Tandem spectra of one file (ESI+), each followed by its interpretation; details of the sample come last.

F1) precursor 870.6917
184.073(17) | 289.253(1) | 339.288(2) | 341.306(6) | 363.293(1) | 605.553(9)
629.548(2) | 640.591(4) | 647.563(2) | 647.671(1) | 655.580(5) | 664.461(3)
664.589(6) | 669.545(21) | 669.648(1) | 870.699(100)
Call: Fragments are those of a phosphatidylcholine. Mass fits PC 42:2, C50H96NO8P, as [M+H]+. Only the total of carbons and double bonds is known. Elutes at 8.4 min.
Peak assignments: 870.699 = C50H97NO8P+ precursor; 669.545 = C36H78O8P+; 664.589 = C41H78NO5+; 655.580 = C40H80O4P+; 647.671 = C44H87O2+; 647.563 = C41H75O5+; 629.548 = C41H73O4+; 605.553 = C39H73O4+; 341.306 = C21H41O3+; 339.288 = C21H39O3+; 184.073 = C5H15NO4P+

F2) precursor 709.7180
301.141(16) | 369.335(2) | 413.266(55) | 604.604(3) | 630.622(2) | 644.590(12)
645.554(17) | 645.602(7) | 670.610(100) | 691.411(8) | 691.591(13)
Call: Unknown. Elutes at 8.5 min.

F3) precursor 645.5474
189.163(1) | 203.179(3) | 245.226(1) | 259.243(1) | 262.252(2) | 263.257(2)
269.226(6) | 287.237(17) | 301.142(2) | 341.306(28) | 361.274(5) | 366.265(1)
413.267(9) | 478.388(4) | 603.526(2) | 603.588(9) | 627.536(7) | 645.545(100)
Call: Likely formula C41H72O5 ([M+H]+, ion C41H73O5+). Estimated probability 1.00. Elutes at 8.0 min.
Peak assignments: 645.545 = C41H73O5+ precursor; 627.536 = C41H71O4+ (H2O lost); 361.274 = C23H37O3+; 341.306 = C21H41O3+; 287.237 = C20H31O+; 269.226 = C20H29+; 259.243 = C19H31+; 203.179 = C15H23+; 189.163 = C14H21+

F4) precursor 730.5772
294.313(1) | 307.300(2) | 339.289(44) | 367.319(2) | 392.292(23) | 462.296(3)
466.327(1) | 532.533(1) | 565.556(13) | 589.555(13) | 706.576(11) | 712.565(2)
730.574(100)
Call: Composition C41H81NO7P+; not identified further. Estimated probability 1.00. Elutes at 7.6 min.
Peak assignments: 730.574 = C41H81NO7P+ precursor; 712.565 = C41H79NO6P+ (H2O lost); 589.555 = C39H73O3+ (C2H8NO4P lost); 565.556 = C37H73O3+ (C4H8NO4P lost); 462.296 = C23H45NO6P+; 339.289 = C21H39O3+; 307.300 = C21H39O+

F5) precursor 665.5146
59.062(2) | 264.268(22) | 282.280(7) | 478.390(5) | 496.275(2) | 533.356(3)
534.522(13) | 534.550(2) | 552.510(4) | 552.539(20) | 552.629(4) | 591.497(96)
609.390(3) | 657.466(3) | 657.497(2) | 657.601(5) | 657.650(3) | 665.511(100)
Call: Best ion formula, uncertain: C41H70NaO5+. Elutes at 7.8 min.

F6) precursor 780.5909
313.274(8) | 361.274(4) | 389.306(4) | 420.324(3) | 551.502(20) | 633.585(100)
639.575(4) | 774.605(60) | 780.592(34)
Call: Composition C45H83NO7P+; not identified further. Estimated probability 0.92. Elutes at 7.8 min.
Peak assignments: 780.592 = C45H83NO7P+ precursor; 551.502 = C35H67O4+; 389.306 = C25H41O3+; 313.274 = C19H37O3+

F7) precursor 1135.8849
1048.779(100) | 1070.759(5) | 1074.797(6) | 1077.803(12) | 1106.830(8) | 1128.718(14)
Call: Unassigned. Elutes at 8.6 min.

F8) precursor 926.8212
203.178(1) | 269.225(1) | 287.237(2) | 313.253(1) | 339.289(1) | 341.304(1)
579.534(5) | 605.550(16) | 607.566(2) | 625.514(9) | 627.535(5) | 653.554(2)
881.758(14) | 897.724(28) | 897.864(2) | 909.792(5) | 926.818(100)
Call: Level 3: TG 56:5 | C59H104O6 | [M+NH4]+. Sum composition; the individual chains are not resolved. Elutes at 10.6 min.
Peak assignments: 926.818 = C59H108NO6+ precursor; 909.792 = C59H105O6+ (NH3 lost); 881.758 = C57H101O6+ (C2H7N lost); 653.554 = C43H73O4+; 627.535 = C41H71O4+; 607.566 = C39H75O4+; 605.550 = C39H73O4+; 579.534 = C37H71O4+; 341.304 = C21H41O3+; 287.237 = C20H31O+; 269.225 = C20H29+

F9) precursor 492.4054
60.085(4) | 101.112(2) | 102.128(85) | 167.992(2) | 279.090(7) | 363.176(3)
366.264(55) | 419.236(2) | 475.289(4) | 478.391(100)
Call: Composition C30H54NO4+; not identified further. Estimated probability 0.96. Elutes at 8.5 min.
Peak assignments: 478.391 = C29H52NO4+ (CH2 lost); 366.264 = C21H36NO4+ (C9H18 lost); 102.128 = C6H16N+

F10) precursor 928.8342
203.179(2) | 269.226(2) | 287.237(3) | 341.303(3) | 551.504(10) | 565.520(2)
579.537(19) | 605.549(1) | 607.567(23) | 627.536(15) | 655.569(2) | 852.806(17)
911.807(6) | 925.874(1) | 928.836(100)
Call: Composition C59H110NO6+; not identified further. Estimated probability 0.99. Elutes at 10.7 min.
Peak assignments: 928.836 = C59H110NO6+ precursor; 911.807 = C59H107O6+ (NH3 lost); 852.806 = C53H106NO6+ (C6H4 lost); 655.569 = C43H75O4+; 627.536 = C41H71O4+; 607.567 = C39H75O4+; 565.520 = C36H69O4+; 551.504 = C35H67O4+; 341.303 = C21H41O3+; 287.237 = C20H31O+; 269.226 = C20H29+; 203.179 = C15H23+

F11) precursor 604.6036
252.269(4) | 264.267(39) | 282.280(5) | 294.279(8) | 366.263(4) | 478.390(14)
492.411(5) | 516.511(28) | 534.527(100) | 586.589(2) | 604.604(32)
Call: Composition C40H78NO2+; not identified further. Estimated probability 0.98. Elutes at 8.5 min.
Peak assignments: 604.604 = C40H78NO2+ precursor; 534.527 = C35H68NO2+ (C5H10 lost); 516.511 = C35H66NO+ (C5H12O lost); 294.279 = C19H36NO+; 282.280 = C18H36NO+; 264.267 = C18H34N+

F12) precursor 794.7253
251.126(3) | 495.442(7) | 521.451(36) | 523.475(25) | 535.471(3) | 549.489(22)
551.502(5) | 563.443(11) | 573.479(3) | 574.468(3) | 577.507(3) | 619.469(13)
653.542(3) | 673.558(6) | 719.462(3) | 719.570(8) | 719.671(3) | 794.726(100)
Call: triacylglycerol; TG 46:1; C49H92O6; [M+NH4]+. Elutes at 10.1 min.
Peak assignments: 794.726 = C49H96NO6+ precursor; 551.502 = C35H67O4+; 549.489 = C35H65O4+; 535.471 = C34H63O4+; 523.475 = C33H63O4+; 495.442 = C31H59O4+

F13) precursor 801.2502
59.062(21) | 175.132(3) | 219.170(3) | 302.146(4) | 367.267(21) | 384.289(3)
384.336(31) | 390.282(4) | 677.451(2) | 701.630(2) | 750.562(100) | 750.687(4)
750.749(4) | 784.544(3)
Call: No annotation. Elutes at 8.6 min.

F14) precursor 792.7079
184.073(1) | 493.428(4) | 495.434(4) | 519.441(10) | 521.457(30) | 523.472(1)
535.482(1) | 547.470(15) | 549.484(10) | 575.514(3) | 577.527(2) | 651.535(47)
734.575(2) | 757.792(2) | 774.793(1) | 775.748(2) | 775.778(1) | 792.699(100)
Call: triacylglycerol; TG 46:2; C49H90O6; [M+NH4]+. Only the total of carbons and double bonds is known. Elutes at 9.9 min.
Peak assignments: 792.699 = C49H94NO6+ precursor; 547.470 = C35H63O4+; 521.457 = C33H61O4+; 519.441 = C33H59O4+; 493.428 = C31H57O4+

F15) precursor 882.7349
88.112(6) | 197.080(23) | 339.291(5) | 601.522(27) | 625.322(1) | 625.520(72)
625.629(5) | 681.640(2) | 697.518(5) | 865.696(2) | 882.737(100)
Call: Composition C59H96NO4+; not identified further. Estimated probability 0.97. Elutes at 9.5 min.
Peak assignments: 882.737 = C59H96NO4+ precursor; 697.518 = C47H69O4+ (C12H27N lost); 625.629 = C44H81O+; 625.520 = C41H69O4+; 339.291 = C21H39O3+

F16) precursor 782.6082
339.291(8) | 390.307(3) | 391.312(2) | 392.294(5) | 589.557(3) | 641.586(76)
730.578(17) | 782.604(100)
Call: Likely formula C45H84NO7P ([M+H]+, ion C45H85NO7P+). Class: Glycerophospholipids. Estimated probability 0.92. Elutes at 7.6 min.
Peak assignments: 782.604 = C45H85NO7P+ precursor; 730.578 = C41H81NO7P+ (C4H4 lost); 641.586 = C43H77O3+ (C2H8NO4P lost); 339.291 = C21H39O3+

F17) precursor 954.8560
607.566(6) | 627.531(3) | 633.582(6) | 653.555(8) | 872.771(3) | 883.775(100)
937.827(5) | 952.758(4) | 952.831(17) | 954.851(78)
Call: Best ion formula, uncertain: C61H112NO6+. Elutes at 10.8 min.
Peak assignments: 954.851 = C61H112NO6+ precursor; 937.827 = C61H109O6+ (NH3 lost); 883.775 = C57H103O6+ (C4H9N lost); 653.555 = C43H73O4+; 633.582 = C41H77O4+; 607.566 = C39H75O4+

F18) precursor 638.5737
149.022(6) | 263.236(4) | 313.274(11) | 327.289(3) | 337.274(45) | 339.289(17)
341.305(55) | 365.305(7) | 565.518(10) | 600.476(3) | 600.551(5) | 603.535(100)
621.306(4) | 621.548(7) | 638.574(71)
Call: diacylglycerol; DG 36:2; C39H72O5; [M+NH4]+. Only the total of carbons and double bonds is known. Elutes at 8.1 min.
Peak assignments: 638.574 = C39H76NO5+ precursor; 621.548 = C39H73O5+ (NH3 lost); 603.535 = C39H71O4+ (H2O + NH3 lost); 565.518 = C36H69O4+ (C3H7NO lost); 365.305 = C23H41O3+; 341.305 = C21H41O3+; 339.289 = C21H39O3+; 337.274 = C21H37O3+; 313.274 = C19H37O3+; 263.236 = C18H31O+; 149.022 = C8H5O3+

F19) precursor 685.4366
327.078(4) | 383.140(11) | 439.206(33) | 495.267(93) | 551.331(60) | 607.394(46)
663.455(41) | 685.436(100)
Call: C42H63O4P, [M+Na]+: Tris(2,4-di-tert-butylphenyl)phosphate or an isomer (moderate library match). CC(C)(C)c1ccc(OP(=O)(Oc2ccc(C(C)(C)C)cc2C(C)(C)C)Oc2ccc(C(C)(C)C)cc2C(C)(C)C)c(C(C)(C)C)c1. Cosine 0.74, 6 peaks. Elutes at 7.6 min.
Peak assignments: 685.436 = C42H63NaO4P+ precursor; 607.394 = C38H56O4P+ (C4H7Na lost); 551.331 = C34H48O4P+ (C8H15Na lost); 495.267 = C30H40O4P+ (C12H23Na lost); 439.206 = C26H32O4P+

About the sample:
Source: Mus musculus
Sex: female
Material: retinal tissue
Time: 1 year old
Method: QTOF positive mode
Dataset: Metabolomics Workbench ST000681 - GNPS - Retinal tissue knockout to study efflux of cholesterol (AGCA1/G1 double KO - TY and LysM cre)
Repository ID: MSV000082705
